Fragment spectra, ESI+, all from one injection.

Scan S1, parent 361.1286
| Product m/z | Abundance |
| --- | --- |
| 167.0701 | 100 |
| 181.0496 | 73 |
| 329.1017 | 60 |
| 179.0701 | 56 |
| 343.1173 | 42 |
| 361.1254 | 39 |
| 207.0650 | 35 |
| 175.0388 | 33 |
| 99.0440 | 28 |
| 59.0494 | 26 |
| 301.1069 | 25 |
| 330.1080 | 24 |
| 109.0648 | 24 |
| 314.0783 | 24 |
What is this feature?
Main product ions: 343.1173 C19H19O6+, 329.1017 C18H17O6+, 207.0650 C11H11O4+, 181.0496 C9H9O4+, 179.0701 C10H11O3+, 167.0701 C9H11O3+. Composition C19H21O7+; not identified further. RT = 237 s

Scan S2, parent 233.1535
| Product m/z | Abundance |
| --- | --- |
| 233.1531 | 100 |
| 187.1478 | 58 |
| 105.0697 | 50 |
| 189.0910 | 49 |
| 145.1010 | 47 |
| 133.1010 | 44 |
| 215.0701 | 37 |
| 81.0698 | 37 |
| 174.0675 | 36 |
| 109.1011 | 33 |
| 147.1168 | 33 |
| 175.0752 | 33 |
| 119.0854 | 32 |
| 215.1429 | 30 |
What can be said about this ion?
Composition C15H21O2+; not identified further. RT = 238 s

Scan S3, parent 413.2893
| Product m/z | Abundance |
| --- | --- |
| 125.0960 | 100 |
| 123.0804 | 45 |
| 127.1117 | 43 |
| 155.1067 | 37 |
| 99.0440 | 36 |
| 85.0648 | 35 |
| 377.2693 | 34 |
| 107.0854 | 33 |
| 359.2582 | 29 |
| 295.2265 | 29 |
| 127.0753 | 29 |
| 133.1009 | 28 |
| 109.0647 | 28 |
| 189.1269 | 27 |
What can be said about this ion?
Ion formula probably C23H41O6+. RT = 239 s

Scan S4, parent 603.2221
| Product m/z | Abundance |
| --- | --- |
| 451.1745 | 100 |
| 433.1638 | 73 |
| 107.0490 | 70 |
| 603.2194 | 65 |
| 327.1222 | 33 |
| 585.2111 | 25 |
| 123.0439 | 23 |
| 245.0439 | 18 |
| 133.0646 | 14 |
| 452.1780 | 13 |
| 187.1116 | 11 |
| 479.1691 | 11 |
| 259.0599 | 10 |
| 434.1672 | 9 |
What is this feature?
Assigned ions: 451.1745 C26H27O7+, 433.1638 C26H25O6+, 327.1222 C19H19O5+, 107.0490 C7H7O+. Likely formula C34H34O10 ([M+H]+, ion C34H35O10+). RT = 251 s.
Ranked candidates for C34H34O10 [M+H]+: O=C(O)COc1ccc(Cc2ccc(OCC(O)C(O)COc3ccc(Cc4ccc(OCC(=O)O)cc4)cc3)cc2)cc1 (36%) | other (64%)

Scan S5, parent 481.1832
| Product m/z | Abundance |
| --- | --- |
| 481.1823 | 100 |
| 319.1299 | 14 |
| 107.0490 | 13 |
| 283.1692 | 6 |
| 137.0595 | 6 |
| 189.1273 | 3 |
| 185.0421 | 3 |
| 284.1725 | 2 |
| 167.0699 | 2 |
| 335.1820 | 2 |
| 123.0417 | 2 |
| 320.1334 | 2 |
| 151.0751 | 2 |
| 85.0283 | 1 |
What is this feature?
Likely formula C25H30O8 ([M+Na]+, ion C25H30NaO8+). RT = 251 s

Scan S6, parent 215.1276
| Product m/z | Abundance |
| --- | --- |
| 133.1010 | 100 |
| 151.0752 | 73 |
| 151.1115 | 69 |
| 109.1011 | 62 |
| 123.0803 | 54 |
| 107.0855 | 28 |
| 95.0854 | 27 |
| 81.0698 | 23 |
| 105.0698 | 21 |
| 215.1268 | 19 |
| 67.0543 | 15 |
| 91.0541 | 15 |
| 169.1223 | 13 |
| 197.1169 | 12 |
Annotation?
Assigned ions: 151.0752 C9H11O2+, 133.1010 C10H13+. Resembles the [M+H-H2O]+ spectrum of 3-hydroxy-4-decenoic acid (CCCCCC=CC(O)CC(=O)O, m/z 169.1223); the precursor differs by +CH2O2. 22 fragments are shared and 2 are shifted. Ion formula C11H19O4+. The scaffold is a hypothesis. RT = 252 s

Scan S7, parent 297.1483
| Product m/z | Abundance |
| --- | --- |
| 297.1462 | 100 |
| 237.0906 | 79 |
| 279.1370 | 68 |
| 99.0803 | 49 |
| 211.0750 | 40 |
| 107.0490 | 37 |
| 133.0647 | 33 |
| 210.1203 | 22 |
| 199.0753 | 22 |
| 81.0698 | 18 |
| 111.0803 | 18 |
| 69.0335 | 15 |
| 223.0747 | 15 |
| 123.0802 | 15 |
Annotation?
No annotation. RT = 253 s

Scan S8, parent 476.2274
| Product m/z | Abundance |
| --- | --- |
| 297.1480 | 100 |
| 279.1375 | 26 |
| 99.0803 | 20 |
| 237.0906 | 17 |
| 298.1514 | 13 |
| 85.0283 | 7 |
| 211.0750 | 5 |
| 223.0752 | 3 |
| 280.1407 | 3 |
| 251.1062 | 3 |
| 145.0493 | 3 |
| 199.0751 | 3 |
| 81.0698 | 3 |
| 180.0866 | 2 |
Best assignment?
Likely formula C25H30O8 ([M+NH4]+, ion C25H34NO8+). RT = 253 s.
Ranked candidates for C25H30O8 [M+NH4]+: O=C1CCCCc2ccc(O)c(c2)-c2cc(ccc2OC2OC(CO)C(O)C(O)C2O)CC1 (14%) | O=C1CCCCc2ccc(OC3OC(CO)C(O)C(O)C3O)c(c2)Oc2ccc(cc2)CC1 (11%) | other (75%)

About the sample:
Source given for the study: built environment
Instrument: Q Exactive
Preparation in this study: Cotton swabs moistened with 50% ethanol; extracted in ethanol-water (1:1); C18 reverse phase LC, positive ESI, Q Exactive Plus; sulfadimethoxine internal standard.
Surface location: floor_by_exit
Method: C18 positive ESI Q Exactive Plus
Extract: 50% ethanol
Setting: office building
Material: vinyl surface swab
Title: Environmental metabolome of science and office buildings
Keywords: built environment
MassIVE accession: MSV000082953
